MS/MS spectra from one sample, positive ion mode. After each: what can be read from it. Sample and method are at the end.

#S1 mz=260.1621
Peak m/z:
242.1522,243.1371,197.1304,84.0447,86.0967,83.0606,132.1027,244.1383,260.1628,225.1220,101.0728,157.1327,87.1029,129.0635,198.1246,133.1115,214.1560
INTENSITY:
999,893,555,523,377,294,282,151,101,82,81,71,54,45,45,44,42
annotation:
C11H20N3O3+ (loss of H2O),C11H19N2O4+ (loss of NH3),C10H17N2O2+ (loss of CH5NO2),C4H6NO+,C5H12N+,C4H7N2+,C6H14NO2+,-,C11H22N3O4+ (precursor),-,C4H9N2O+,-,-,-,C9H16N3O2+ (loss of C2H6O2),-,C10H20N3O2+ (loss of CH2O2)
ID: Ion C11H22N3O4+, likely [M+H]+ of C11H21N3O4; structure open. Class: Carboxylic acids and derivatives. Eluted at 1.3 min.

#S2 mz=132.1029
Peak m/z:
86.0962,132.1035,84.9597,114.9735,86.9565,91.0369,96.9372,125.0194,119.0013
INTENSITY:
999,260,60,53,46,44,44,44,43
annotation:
C5H12N+ (loss of CH2O2),C6H14NO2+ (precursor),-,-,-,-,-,-,-
ID: Ion C6H14NO2+, likely [M+H]+ of C6H13NO2; structure open. Class: Carboxylic acids and derivatives. Eluted at 1.6 min.
Chance of each structure for C6H13NO2 [M+H]+: Isoleucine, CCC(C)C(N)C(=O)O 9%; Leucine, CC(C)CC(N)C(=O)O 6%; not listed 85%

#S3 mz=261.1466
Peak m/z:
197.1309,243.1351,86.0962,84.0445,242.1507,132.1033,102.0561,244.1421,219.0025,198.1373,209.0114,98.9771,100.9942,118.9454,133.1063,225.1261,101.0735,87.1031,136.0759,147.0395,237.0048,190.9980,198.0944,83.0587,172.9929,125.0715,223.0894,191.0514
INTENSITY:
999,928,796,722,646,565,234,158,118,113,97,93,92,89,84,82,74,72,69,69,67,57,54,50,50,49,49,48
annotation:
C10H17N2O2+ (loss of CH2O2 + H2O),C11H19N2O4+ (loss of H2O),C5H12N+,C4H6NO+,-,C6H14NO2+,C4H8NO2+,-,-,-,-,-,-,-,-,C11H17N2O3+ (loss of 2 H2O),-,-,C8H10NO+,-,-,-,-,-,-,C6H9N2O+,-,-
ID: Ion C11H21N2O5+, likely [M+H]+ of C11H20N2O5; structure open. Class: Carboxylic acids and derivatives. Eluted at 1.6 min.
Chance of each structure for C11H20N2O5 [M+H]+: glutamylisoleucine, CCC(C)C(NC(=O)C(N)CCC(=O)O)C(=O)O 43%; Glu-Leu, CC(C)CC(NC(=O)C(N)CCC(=O)O)C(=O)O 3%; gamma-Glu-Ile, CCC(C)C(NC(=O)CCC(N)C(=O)O)C(=O)O 3%; not listed 51%

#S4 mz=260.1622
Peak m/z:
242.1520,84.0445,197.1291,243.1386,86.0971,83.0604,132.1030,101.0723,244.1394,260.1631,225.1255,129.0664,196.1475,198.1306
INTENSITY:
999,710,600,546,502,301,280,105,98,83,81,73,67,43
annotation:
C11H20N3O3+ (loss of H2O),C4H6NO+,C10H17N2O2+ (loss of CH5NO2),-,C5H12N+,C4H7N2+,C6H14NO2+,C4H9N2O+,-,C11H22N3O4+ (precursor),C11H17N2O3+ (loss of H2O + NH3),C5H9N2O2+,-,-
ID: Ion C11H22N3O4+, likely [M+H]+ of C11H21N3O4; structure open. Class: Carboxylic acids and derivatives. Eluted at 1.3 min.
Chance of each structure for C11H21N3O4 [M+H]+: Gln-Ile, CCC(C)C(NC(=O)C(N)CCC(N)=O)C(=O)O 10%; Gln-Leu, CC(C)CC(NC(=O)C(N)CCC(N)=O)C(=O)O 6%; not listed 84%

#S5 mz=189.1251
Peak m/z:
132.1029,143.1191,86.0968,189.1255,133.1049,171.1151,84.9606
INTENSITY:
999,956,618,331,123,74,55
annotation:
C6H14NO2+ (loss of C2H3NO),C7H15N2O+ (loss of CH2O2),C5H12N+,C8H17N2O3+ (precursor),-,C8H15N2O2+ (loss of H2O),-
ID: The ion is C8H17N2O3+. Class: Carboxylic acids and derivatives. Eluted at 1.4 min.

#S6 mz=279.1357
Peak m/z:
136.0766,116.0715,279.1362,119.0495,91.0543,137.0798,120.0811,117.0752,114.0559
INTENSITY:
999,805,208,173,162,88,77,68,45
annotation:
C8H10NO+ tyrosine immonium,C5H10NO2+ (piece *N1CCCC1C(=O)O),C14H19N2O4+ (precursor),C8H7O+,C7H7+ benzyl/tropylium,-,C8H10N+ phenylalanine immonium,-,C5H8NO2+ (piece *N1CCCC1C(=O)O)
ID: Putatively tyrosyl-proline (C14H18N2O4, [M+H]+): NC(Cc1ccc(O)cc1)C(=O)N1CCCC1C(=O)O. Compound class: Organic acids and derivatives / Carboxylic acids and derivatives. Eluted at 2.5 min.

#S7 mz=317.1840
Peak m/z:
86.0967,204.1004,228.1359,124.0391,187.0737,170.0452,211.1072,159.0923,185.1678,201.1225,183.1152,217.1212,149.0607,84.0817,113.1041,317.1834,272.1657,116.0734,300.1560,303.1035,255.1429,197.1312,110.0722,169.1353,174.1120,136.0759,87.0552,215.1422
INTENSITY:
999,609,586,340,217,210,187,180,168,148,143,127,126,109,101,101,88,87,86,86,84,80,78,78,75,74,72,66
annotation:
C5H12N+,C7H14N3O4+,C10H18N3O3+ (loss of C3H7NO2),C4H4N4O+•,C7H11N2O4+,C7H8NO4+,-,C10H11N2+,-,-,C9H15N2O2+,C9H17N2O4+,C9H9O2+,C5H10N+,-,C13H25N4O5+ (precursor),-,-,C13H22N3O5+ (loss of NH3),-,-,C10H17N2O2+,C5H8N3+,C9H17N2O+,-,C8H10NO+,C3H7N2O+,C10H19N2O3+
ID: Ion C13H25N4O5+, likely [M+H]+ of C13H24N4O5; structure open. Eluted at 2.4 min.
Chance of each structure for C13H24N4O5 [M+H]+: Leu-Asn-Ala, CC(C)CC(N)C(=O)NC(CC(N)=O)C(=O)NC(C)C(=O)O 29%; Ile-Asn-Ala, CCC(C)C(N)C(=O)NC(CC(N)=O)C(=O)NC(C)C(=O)O 13%; not listed 58%

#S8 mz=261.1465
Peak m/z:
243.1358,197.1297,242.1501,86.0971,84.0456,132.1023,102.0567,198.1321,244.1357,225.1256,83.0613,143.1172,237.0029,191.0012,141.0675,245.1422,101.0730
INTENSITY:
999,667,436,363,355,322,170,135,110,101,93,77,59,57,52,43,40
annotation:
C11H19N2O4+ (loss of H2O),C10H17N2O2+ (loss of CH2O2 + H2O),-,C5H12N+,C4H6NO+,C6H14NO2+,C4H8NO2+,-,-,C11H17N2O3+ (loss of 2 H2O),C4H7N2+,-,-,-,C6H9N2O2+,-,-
ID: Ion C11H21N2O5+, likely [M+H]+ of C11H20N2O5; structure open. Class: Carboxylic acids and derivatives. Eluted at 1.6 min.
Chance of each structure for C11H20N2O5 [M+H]+: Glu-Leu, CC(C)CC(NC(=O)C(N)CCC(=O)O)C(=O)O 17%; glutamylisoleucine, CCC(C)C(NC(=O)C(N)CCC(=O)O)C(=O)O 14%; gamma-Glutamylleucine, CC(C)CC(NC(=O)CCC(N)C(=O)O)C(=O)O 5%; not listed 64%

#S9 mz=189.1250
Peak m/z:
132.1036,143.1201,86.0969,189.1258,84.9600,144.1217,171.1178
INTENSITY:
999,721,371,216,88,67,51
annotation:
C6H14NO2+ (loss of C2H3NO),C7H15N2O+ (loss of CH2O2),C5H12N+,C8H17N2O3+ (precursor),-,-,-
ID: The ion is C8H17N2O3+. Class: Carboxylic acids and derivatives. Eluted at 1.3 min.

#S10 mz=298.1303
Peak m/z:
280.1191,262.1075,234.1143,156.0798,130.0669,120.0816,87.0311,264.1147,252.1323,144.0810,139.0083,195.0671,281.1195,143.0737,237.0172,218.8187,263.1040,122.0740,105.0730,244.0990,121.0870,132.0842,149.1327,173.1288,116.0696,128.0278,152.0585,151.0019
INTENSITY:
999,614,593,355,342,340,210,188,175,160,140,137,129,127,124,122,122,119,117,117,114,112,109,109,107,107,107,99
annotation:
C14H18NO5+ (loss of H2O),-,C13H16NO3+ (loss of CH2O2 + H2O),-,C9H8N+,C8H10N+,-,-,-,C10H10N+,-,C10H11O4+,-,C10H9N+•,-,-,-,C8H10O+•,-,C14H14NO3+ (loss of 3 H2O),-,-,C11H17+,-,-,-,-,-
ID: The ion is C14H20NO6+. Eluted at 1.6 min.

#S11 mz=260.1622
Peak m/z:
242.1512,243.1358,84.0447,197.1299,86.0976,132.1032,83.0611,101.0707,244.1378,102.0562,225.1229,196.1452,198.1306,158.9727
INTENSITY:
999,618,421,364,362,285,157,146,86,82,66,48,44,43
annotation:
C11H20N3O3+ (loss of H2O),C11H19N2O4+ (loss of NH3),C4H6NO+,C10H17N2O2+ (loss of CH5NO2),C5H12N+,C6H14NO2+,C4H7N2+,C4H9N2O+,-,C4H8NO2+,-,C10H18N3O+ (loss of CH2O2 + H2O),-,-
ID: Ion C11H22N3O4+, likely [M+H]+ of C11H21N3O4; structure open. Eluted at 1.3 min.

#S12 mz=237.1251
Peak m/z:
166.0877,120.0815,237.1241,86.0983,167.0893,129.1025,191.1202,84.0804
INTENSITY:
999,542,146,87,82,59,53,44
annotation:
C9H12NO2+ (loss of C3H5NO),C8H10N+,C12H17N2O3+ (precursor),-,-,C6H13N2O+,C11H15N2O+ (loss of CH2O2),C5H10N+
ID: Ion C12H17N2O3+, likely [M+H]+ of C12H16N2O3; structure open. Class: Carboxylic acids and derivatives. Eluted at 2.5 min.
Chance of each structure for C12H16N2O3 [M+H]+: Ala-phe, CC(N)C(=O)NC(Cc1ccccc1)C(=O)O 30%; not listed 70%

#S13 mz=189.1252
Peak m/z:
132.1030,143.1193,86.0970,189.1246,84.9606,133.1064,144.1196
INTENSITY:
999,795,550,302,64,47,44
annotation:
C6H14NO2+ (loss of C2H3NO),C7H15N2O+ (loss of CH2O2),C5H12N+,C8H17N2O3+ (precursor),-,-,-
ID: The ion is C8H17N2O3+. Eluted at 1.3 min.

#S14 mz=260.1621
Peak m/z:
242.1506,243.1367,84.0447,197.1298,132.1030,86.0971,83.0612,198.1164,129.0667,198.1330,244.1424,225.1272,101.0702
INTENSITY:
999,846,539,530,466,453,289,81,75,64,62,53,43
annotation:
C11H20N3O3+ (loss of H2O),C11H19N2O4+ (loss of NH3),C4H6NO+,C10H17N2O2+ (loss of CH5NO2),C6H14NO2+,C5H12N+,C4H7N2+,-,C5H9N2O2+,-,-,-,-
ID: Ion C11H22N3O4+, likely [M+H]+ of C11H21N3O4; structure open. Class: Carboxylic acids and derivatives. Eluted at 1.3 min.

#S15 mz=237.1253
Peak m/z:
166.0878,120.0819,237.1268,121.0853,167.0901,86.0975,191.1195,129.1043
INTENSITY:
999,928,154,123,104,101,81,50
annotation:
C9H12NO2+ (loss of C3H5NO),C8H10N+,C12H17N2O3+ (precursor),-,-,C5H12N+,C11H15N2O+ (loss of CH2O2),C6H13N2O+
ID: Ion C12H17N2O3+, likely [M+H]+ of C12H16N2O3; structure open. Class: Carboxylic acids and derivatives. Eluted at 2.5 min.
Chance of each structure for C12H16N2O3 [M+H]+: Ala-phe, CC(N)C(=O)NC(Cc1ccccc1)C(=O)O 30%; not listed 70%

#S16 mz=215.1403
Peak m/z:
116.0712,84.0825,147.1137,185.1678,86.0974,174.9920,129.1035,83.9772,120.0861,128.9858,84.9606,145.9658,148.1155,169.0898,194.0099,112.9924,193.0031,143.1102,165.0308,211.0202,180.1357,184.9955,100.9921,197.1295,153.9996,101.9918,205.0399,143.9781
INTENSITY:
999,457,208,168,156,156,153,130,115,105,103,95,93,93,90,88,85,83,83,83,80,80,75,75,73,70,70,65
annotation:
C5H10NO2+ (loss of C5H9NO),C5H10N+,C6H15N2O2+ (loss of C4H4O),-,C5H12N+,-,C6H13N2O+ (loss of C4H6O2),-,-,-,-,-,-,-,-,-,-,-,-,-,-,-,-,C10H17N2O2+ (loss of H2O),-,-,-,-
ID: Ion C10H19N2O3+, likely [M+H]+ of C10H18N2O3; structure open. Eluted at 2.3 min.

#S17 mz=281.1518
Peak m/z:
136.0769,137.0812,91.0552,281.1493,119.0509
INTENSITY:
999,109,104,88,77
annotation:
C8H10NO+,-,C7H7+,C14H21N2O4+ (precursor),C8H7O+
ID: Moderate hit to Tyrosyl-Valine, CC(C)C(NC(=O)C(N)Cc1ccc(O)cc1)C(=O)O; C14H20N2O4 as [M+H]+. The formula is firmer than the structure. Eluted at 2.3 min.

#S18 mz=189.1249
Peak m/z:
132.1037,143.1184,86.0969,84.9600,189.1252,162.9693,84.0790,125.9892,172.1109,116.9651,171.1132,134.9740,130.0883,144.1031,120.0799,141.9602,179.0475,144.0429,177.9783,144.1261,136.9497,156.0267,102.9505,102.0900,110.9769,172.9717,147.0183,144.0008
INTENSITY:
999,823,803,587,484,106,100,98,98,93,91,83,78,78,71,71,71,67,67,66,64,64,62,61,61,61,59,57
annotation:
C6H14NO2+ (loss of C2H3NO),C7H15N2O+ (loss of CH2O2),C5H12N+,-,C8H17N2O3+ (precursor),-,-,-,-,-,C8H15N2O2+ (loss of H2O),-,C6H12NO2+ (loss of C2H5NO),C7H14NO2+ (loss of CH3NO),-,-,-,-,-,-,-,-,-,-,-,-,-,-
ID: Ion C8H17N2O3+, likely [M+H]+ of C8H16N2O3; structure open. Class: Carboxylic acids and derivatives. Eluted at 1.3 min.
Chance of each structure for C8H16N2O3 [M+H]+: Gly-Leu, CC(C)CC(NC(=O)CN)C(=O)O 26%; Gly-Ile, CCC(C)C(NC(=O)CN)C(=O)O 7%; not listed 67%

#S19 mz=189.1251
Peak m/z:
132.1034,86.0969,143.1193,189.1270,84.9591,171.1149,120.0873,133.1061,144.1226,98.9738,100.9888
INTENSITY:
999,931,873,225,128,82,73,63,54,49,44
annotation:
C6H14NO2+ (loss of C2H3NO),C5H12N+,C7H15N2O+ (loss of CH2O2),C8H17N2O3+ (precursor),-,C8H15N2O2+ (loss of H2O),-,-,-,-,-
ID: Ion C8H17N2O3+, likely [M+H]+ of C8H16N2O3; structure open. Class: Carboxylic acids and derivatives. Eluted at 1.3 min.
Chance of each structure for C8H16N2O3 [M+H]+: Gly-Ile, CCC(C)C(NC(=O)CN)C(=O)O 17%; not listed 83%

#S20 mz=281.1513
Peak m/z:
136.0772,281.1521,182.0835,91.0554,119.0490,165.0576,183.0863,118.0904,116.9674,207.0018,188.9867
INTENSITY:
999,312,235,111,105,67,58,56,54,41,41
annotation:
C8H10NO+,C14H21N2O4+ (precursor),C9H12NO3+ (loss of C5H9NO),C7H7+,C8H7O+,-,-,-,-,-,-
ID: Ion C14H21N2O4+, likely [M+H]+ of C14H20N2O4; structure open. Class: Carboxylic acids and derivatives. Eluted at 2.1 min.
Chance of each structure for C14H20N2O4 [M+H]+: Val-Tyr, CC(C)C(N)C(=O)NC(Cc1ccc(O)cc1)C(=O)O 13%; 2-(5-aminopentanoylamino)-3-(4-hydroxyphenyl)propanoic acid, NCCCCC(=O)NC(Cc1ccc(O)cc1)C(=O)O 9%; Tyrosyl-Valine, CC(C)C(NC(=O)C(N)Cc1ccc(O)cc1)C(=O)O 6%; not listed 72%

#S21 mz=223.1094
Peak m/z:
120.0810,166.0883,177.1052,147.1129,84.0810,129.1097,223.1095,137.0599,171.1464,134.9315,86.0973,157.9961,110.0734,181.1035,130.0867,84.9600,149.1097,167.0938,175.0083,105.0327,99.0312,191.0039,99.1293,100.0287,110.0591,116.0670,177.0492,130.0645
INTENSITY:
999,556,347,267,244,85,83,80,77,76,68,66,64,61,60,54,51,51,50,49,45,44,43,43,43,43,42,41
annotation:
C8H10N+,C9H12NO2+ (loss of C2H3NO),-,-,C5H10N+,-,C11H15N2O3+ (precursor),C8H9O2+ (loss of C3H6N2O),-,-,C5H12N+,-,-,-,C6H12NO2+ (loss of C5H3NO),-,-,-,-,-,-,-,-,-,-,-,-,-
ID: [M+H]+ of C11H14N2O3: Glycyl-phenylalanine, NCC(=O)NC(Cc1ccccc1)C(=O)O, or an isomer much like it. Class: Carboxylic acids and derivatives. Eluted at 2.4 min.
Chance of each structure for C11H14N2O3 [M+H]+: Glycyl-phenylalanine, NCC(=O)NC(Cc1ccccc1)C(=O)O 100%; not listed 0%

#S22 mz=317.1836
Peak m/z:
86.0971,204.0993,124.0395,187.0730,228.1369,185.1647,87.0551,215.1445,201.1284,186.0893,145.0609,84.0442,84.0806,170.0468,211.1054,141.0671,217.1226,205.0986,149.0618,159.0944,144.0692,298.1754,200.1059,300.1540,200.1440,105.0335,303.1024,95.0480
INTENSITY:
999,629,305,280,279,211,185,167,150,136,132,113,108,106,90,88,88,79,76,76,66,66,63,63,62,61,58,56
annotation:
C5H12N+,C7H14N3O4+,C6H6NO2+,C7H11N2O4+,C10H18N3O3+ (loss of C3H7NO2),-,C3H7N2O+,-,C12H15N3+•,C7H12N3O3+,C5H9N2O3+,C4H6NO+,C5H10N+,C7H8NO4+,C5H15N4O5+,C6H9N2O2+,-,C11H13N2O2+,C9H9O2+,-,-,-,-,-,-,C7H5O+,-,-
ID: Ion C13H25N4O5+, likely [M+H]+ of C13H24N4O5; structure open. Class: Polypeptides. Eluted at 2.4 min.
Chance of each structure for C13H24N4O5 [M+H]+: Leu-Asn-Ala, CC(C)CC(N)C(=O)NC(CC(N)=O)C(=O)NC(C)C(=O)O 29%; Ile-Asn-Ala, CCC(C)C(N)C(=O)NC(CC(N)=O)C(=O)NC(C)C(=O)O 13%; not listed 58%

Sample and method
Organism or sample type: Homo sapiens
Acquired on: maXis
Clinical group: rotavirus vaccine responder
Material: stool
Extract: ethanol extraction
Recent antibiotic use: <1 month
Data set: CMI - UVA Fecal Metabolomics 10.11.2018
